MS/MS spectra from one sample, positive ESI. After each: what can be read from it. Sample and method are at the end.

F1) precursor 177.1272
59.0500 38 C3H7O+
59.9094 5
92.0117 6
103.0398 6
131.0685 14
131.0857 16 C10H11+ (C2H6O lost)
145.8954 5
149.0959 6 C10H13O+ (C2H4 lost)
159.1171 19 C12H15+ (H2O lost)
170.2002 6
177.1272 100 precursor
Which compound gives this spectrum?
Ion formula C12H17O+; adduct and structure open. (p = 0.99). Retention 13.7 min.

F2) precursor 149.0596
65.0391 7 C5H5+ (C4H4O2 lost)
75.9401 4
88.0346 5
105.0338 55 C7H5O+ (C2H4O lost)
121.0285 16 C7H5O2+ (C2H4 lost)
149.0595 100 precursor
What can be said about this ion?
C9H9O2+; most likely C9H8O2 as [M+H]+. No structure assigned. (p = 0.91). Retention 14.6 min.
Chance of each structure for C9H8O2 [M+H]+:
- Vinyl benzoate, C=COC(=O)c1ccccc1, p=0.35
- 2H-1,5-benzodioxepine, C1=COc2ccccc2OC1, p=0.06
- not listed, p=0.59

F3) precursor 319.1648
67.0421 6
113.9102 6
115.0402 6 C5H7O3+
148.0755 100 C9H10NO+
166.0859 72 C9H12NO2+
170.2104 7
194.0808 64 C10H12NO3+
260.8161 6
273.1600 17 C16H21N2O2+ (CH2O2 lost)
301.1549 19 C17H21N2O3+ (H2O lost)
309.0570 7
319.1658 18 precursor
Annotation?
C17H23N2O4+; most likely C17H22N2O4 as [M+H]+. No structure assigned. (p = 0.94). Retention 15.0 min.

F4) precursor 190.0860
55.0187 11 C3H3O+
76.0233 4
100.0759 5
130.0650 100 C9H8N+ (C2H4O2 lost)
172.0751 24
190.0853 12 precursor
Annotation?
C11H12NO2+; most likely C11H11NO2 as [M+H]+. No structure assigned. (p = 0.98). Retention 16.2 min.
Chance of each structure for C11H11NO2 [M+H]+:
- Indole-3-propionic acid, O=C(O)CCc1c[nH]c2ccccc12, p=0.44
- not listed, p=0.56

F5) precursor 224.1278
58.0660 17 C3H8N+
79.0550 10 C6H7+
93.0703 30 C7H9+
121.0649 25 C8H9O+
132.9584 16
155.9745 29
165.0546 36 C9H9O3+ (C3H9N lost)
177.9561 24
200.9721 21
224.1279 100 precursor
What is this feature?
Ion formula C12H18NO3+; adduct and structure open. (p = 1.00). Retention 17.3 min.

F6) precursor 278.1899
69.0705 6 C5H9+
86.0970 100 C5H12N+
91.8587 5
92.0129 6
103.9114 5
112.0762 15
149.0597 8
168.1384 19
234.1290 11 C17H16N+ (C3H8 lost)
249.1508 12
278.1901 54 precursor
Identity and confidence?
Ion formula C20H24N+; adduct and structure open. (p = 0.99). Retention 18.1 min.

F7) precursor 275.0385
129.0703 11 C10H9+
158.9762 100 C7H5Cl2+
196.9923 8 C10H7Cl2+ (C6H6 lost)
275.0381 16 precursor
Annotation?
Ion formula C16H13Cl2+; adduct and structure open. (p = 0.99). Retention 20.3 min.
Chance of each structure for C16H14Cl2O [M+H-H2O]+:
- 4-(3,4-dichlorophenyl)-1,2,3,4-tetrahydronaphthalen-1-ol, OC1CCC(c2ccc(Cl)c(Cl)c2)c2ccccc21, p=0.16
- not listed, p=0.84

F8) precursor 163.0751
72.8905 3
92.0099 6
105.0339 100 C7H5O+ (C3H6O lost)
116.9667 4
139.9817 11
149.9264 3
163.0749 34 precursor
What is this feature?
Ion formula C10H11O2+; adduct and structure open. (p = 1.00). Retention 20.3 min.
Chance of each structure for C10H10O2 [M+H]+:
- Allyl benzoate, C=CCOC(=O)c1ccccc1, p=0.30
- Benzoylacetone, CC(=O)CC(=O)c1ccccc1, p=0.17
- not listed, p=0.53

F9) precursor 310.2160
57.0344 17 C3H5O+
91.0547 9 C7H7+
100.9359 6
105.0339 54 C7H5O+
141.0663 6
159.1176 8 C12H15+
195.1174 7 C15H15+
219.1161 14
223.1108 10
265.1584 100 C19H21O+ (C2H7N lost)
294.0591 6
297.8758 7
310.2158 37 precursor
Best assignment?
Ion formula C21H28NO+; adduct and structure open. Likely class: Benzene and substituted derivatives. (p = 1.00). Retention 20.4 min.

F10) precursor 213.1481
55.0552 48 C4H7+
57.0708 10 C4H9+
67.0550 41 C5H7+
69.0706 92 C5H9+
71.0498 11 C4H7O+
71.0863 16 C5H11+
79.0548 17 C6H7+
81.0705 59 C6H9+
83.0499 12 C5H7O+
83.0862 86 C6H11+
88.0763 33
92.0117 10
93.0704 47 C7H9+
95.0861 27 C7H11+
97.0652 34 C6H9O+
97.1014 26 C7H13+
107.0859 44 C8H11+
109.1016 20 C8H13+
111.0808 22 C7H11O+
121.1013 23 C9H13+ (C3H8O3 lost)
123.1172 11 C9H15+ (C3H6O3 lost)
125.0598 10
135.1163 12 C10H15+ (C2H6O3 lost)
149.1324 100 C11H17+ (CH2O2 + H2O lost)
153.1276 20
159.1173 12 C12H15+ (3 H2O lost)
167.1427 22 C11H19O+ (CH2O2 lost)
177.1275 13 C12H17O+ (2 H2O lost)
Annotation?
Level 2: Dodecanedioic acid | C12H22O4 | [M+H-H2O]+ | O=C(O)CCCCCCCCCCC(=O)O Chain isomers are possible. Retention 20.8 min.

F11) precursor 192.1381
58.9273 5
60.0810 5 C3H10N+
69.9273 5
77.9788 7
100.0763 8 C5H10NO+ (C7H8 lost)
119.0493 100 C8H7O+ (C4H11N lost)
131.9253 9
174.0187 13
192.1379 100 precursor
Best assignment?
Ion formula C12H18NO+; adduct and structure open. Likely class: Benzene and substituted derivatives. (p = 1.00). Retention 21.4 min.

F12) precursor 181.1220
55.0551 19 C4H7+
57.0707 14 C4H9+
67.0549 3
69.0705 3
79.0549 3
81.0706 6 C6H9+
83.0497 8 C5H7O+ (C6H10O lost)
85.0653 6 C5H9O+ (C6H8O lost)
93.0703 13 C7H9+ (C4H8O2 lost)
95.0860 14 C7H11+ (C4H6O2 lost)
97.0651 3
105.0701 4
107.0858 21 C8H11+ (C3H6O2 lost)
109.0649 5 C7H9O+ (C4H8O lost)
111.0442 100 C6H7O2+ (C5H10 lost)
111.0806 4 C7H11O+ (C4H6O lost)
113.0599 4
121.0647 5 C8H9O+ (C3H8O lost)
121.1011 6 C9H13+ (C2H4O2 lost)
125.0596 27 C7H9O2+ (C4H8 lost)
127.0754 4
135.0803 16 C9H11O+ (C2H6O lost)
135.1166 23 C10H15+ (CH2O2 lost)
139.0749 4 C8H11O2+ (C3H6 lost)
145.1011 18 C11H13+ (2 H2O lost)
153.1271 4
163.1115 23 C11H15O+ (H2O lost)
181.1219 47 precursor
Annotation?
Ion formula C11H17O2+; adduct and structure open. (p = 1.00). Retention 21.8 min.

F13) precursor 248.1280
52.8961 6
57.0708 42 C4H9+
91.0548 9 C7H7+
119.0494 11 C8H7O+
136.0757 100 C8H10NO+
148.1418 7
170.2176 7
What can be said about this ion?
Ion formula C14H18NO3+; adduct and structure open. (p = 0.97). Retention 23.0 min.
Chance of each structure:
- CC(C)CC1=NC(Cc2ccc(O)cc2)C(=O)O1 as [M+H]+ (in silico), p=0.05
- 3-(4-hydroxyphenyl)-2-(2-methylbutanoylamino)propanoic acid, CCC(C)C(=O)NC(Cc1ccc(O)cc1)C(=O)O as [M+H-H2O]+, p=0.05
- not listed, p=0.90

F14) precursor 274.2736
60.0108 5
70.0659 7 C4H8N+
88.0764 16 C4H10NO+
106.0864 11 C4H12NO2+
254.8518 7
274.2737 100 precursor
What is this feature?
Ion formula C16H36NO2+; adduct and structure open. (p = 1.00). Retention 23.7 min.
Chance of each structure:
- Palmitic acid, CCCCCCCCCCCCCCCC(=O)O as [M+NH4]+, p=0.30
- Lauryldiethanolamine, CCCCCCCCCCCCN(CCO)CCO as [M+H]+, p=0.18
- not listed, p=0.52

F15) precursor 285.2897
57.0709 5 C4H9+
121.0644 6
148.1725 4
225.1908 4
240.2319 100 C15H30NO+ (C2H7N lost)
285.2899 60 precursor
Which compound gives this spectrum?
C17H37N2O+; most likely C17H36N2O as [M+H]+. No structure assigned. (p = 0.91). Retention 24.1 min.
Chance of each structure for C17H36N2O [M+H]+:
- N-[3-(Dimethylamino)propyl]dodecanamide, CCCCCCCCCCCC(=O)NCCCN(C)C, p=0.46
- N-[2-(dimethylamino)ethyl]tridecanamide, CCCCCCCCCCCCC(=O)NCCN(C)C, p=0.15
- not listed, p=0.39

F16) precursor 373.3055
70.0658 49 C4H8N+
92.0116 9
115.0867 100 C5H11N2O+
116.0706 14 C5H10NO2+
187.9057 6
225.2207 7
312.3199 6
337.2871 9
355.2964 12 C20H39N2O3+ (H2O lost)
373.3065 22 precursor
Best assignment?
C20H41N2O4+; most likely C20H40N2O4 as [M+H]+. No structure assigned. Likely class: Carboxylic acids and derivatives. (p = 0.99). Retention 24.3 min.

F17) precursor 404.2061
69.0342 17 C4H5O+
83.0498 9 C5H7O+
89.0275 4
93.0703 13 C7H9+
105.0702 100 C8H9+
111.0444 7 C6H7O2+
121.0649 55 C8H9O+
129.0547 6 C6H9O3+
267.1229 6 C14H19O5+
300.0906 4
383.1375 4
387.1783 12
What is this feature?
C22H30NO6+; most likely C22H26O6 as [M+NH4]+. No structure assigned. (p = 0.96). Retention 24.3 min.
Chance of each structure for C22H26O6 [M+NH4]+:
- Cc1ccc(C2OC3COC(c4ccc(C)cc4)OC3C(C(O)CO)O2)cc1, p=0.47
- Cc1ccc(C2OCC(C(O)C(O)C3COC(c4ccc(C)cc4)O3)O2)cc1, p=0.09
- Cc1ccccc1C1OC2COC(c3ccccc3C)OC2C(C(O)CO)O1, p=0.04
- Cc1ccc(C2OCC(C3OC(c4ccc(C)cc4)OC3C(O)CO)O2)cc1, p=0.03
- not listed, p=0.37

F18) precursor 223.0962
60.9810 4
77.1016 4
92.0100 5
95.0861 5 C7H11+
149.0233 100 C8H5O3+ (C4H10O lost)
177.0545 28 C10H9O3+ (C2H6O lost)
Which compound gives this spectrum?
[M+H]+ of C12H14O4: Diethyl phthalate, CCOC(=O)c1ccccc1C(=O)OCC. Likely class: Benzene and substituted derivatives. (p = 0.92). Retention 24.3 min.
Chance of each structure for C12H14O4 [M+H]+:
- Diethyl phthalate, CCOC(=O)c1ccccc1C(=O)OCC, p=0.92
- not listed, p=0.08

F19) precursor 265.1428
59.0688 3
99.8822 4
149.0229 11 C8H5O3+
152.1920 4
153.0181 9 C7H5O4+
163.0751 6 C10H11O2+
167.0337 40 C8H7O4+ (C7H14 lost)
173.0596 7
179.9867 5
191.0700 13 C11H11O3+ (C4H10O lost)
198.0124 5
209.0805 100 C11H13O4+ (C4H8 lost)
249.8512 4
265.1428 39 precursor
What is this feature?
C15H21O4+; most likely C15H20O4 as [M+H]+. No structure assigned. (p = 0.91). Retention 26.1 min.
Chance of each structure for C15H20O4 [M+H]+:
- CC(C)=CCc1c(O)cc(O)c(C(=O)C(C)C)c1O, p=0.34
- CC(C)=CCC1=C(O)C(=O)C(C(=O)CC(C)C)=C1O, p=0.07
- not listed, p=0.59

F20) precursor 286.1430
69.0705 3
84.0815 2
112.0758 7 C6H10NO+
115.0545 4 C9H7+
135.0439 21 C8H7O2+
143.0491 7 C10H7O+
159.0437 3
171.0443 8 C11H7O2+
173.0594 5 C11H9O2+
201.0544 100 C12H9O3+ (C5H11N lost)
286.1432 66 precursor
Identity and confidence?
Ion formula C17H20NO3+; adduct and structure open. Likely class: Benzodioxoles. (p = 1.00). Retention 26.1 min.

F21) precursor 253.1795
57.0342 71 C3H5O+
90.9279 46
95.0860 100 C7H11+
109.0649 97 C7H9O+
111.0804 51 C7H11O+
119.0856 96 C9H11+
161.9893 49
219.9224 58
235.1700 53 C15H23O2+ (H2O lost)
239.0347 52
Which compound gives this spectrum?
Ion formula C15H25O3+; adduct and structure open. (p = 0.97). Retention 26.9 min.

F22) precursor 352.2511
57.0763 5
67.0551 12 C5H7+
69.0706 15 C5H9+
71.0862 7 C5H11+
81.0707 17 C6H9+
95.0859 21 C7H11+
105.9962 19 C2H4NO2S+
109.1013 8 C8H13+
124.0064 100 C2H6NO3S+
252.2693 9 C17H34N+ (H4O4S lost)
334.2407 90
352.2505 70 precursor
Identity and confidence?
C17H38NO4S+; most likely C17H37NO4S as [M+H]+. No structure assigned. Likely class: Organic sulfonic acids and derivatives. (p = 0.98). Retention 27.6 min.
Chance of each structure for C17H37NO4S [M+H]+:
- Capnine, CC(C)CCCCCCCCCCCC(O)C(N)CS(=O)(=O)O, p=0.30
- CCCCCCCCCCCCCCC(O)C(N)CS(=O)(=O)O (in silico), p=0.08
- not listed, p=0.62

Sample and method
Mass spectrometer: Q Exactive
Study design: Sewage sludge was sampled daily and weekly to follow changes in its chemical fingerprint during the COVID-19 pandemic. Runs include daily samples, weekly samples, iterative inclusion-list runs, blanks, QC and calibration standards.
Method: iterative inclusion list acquisition
Material: sewage sludge
Dataset: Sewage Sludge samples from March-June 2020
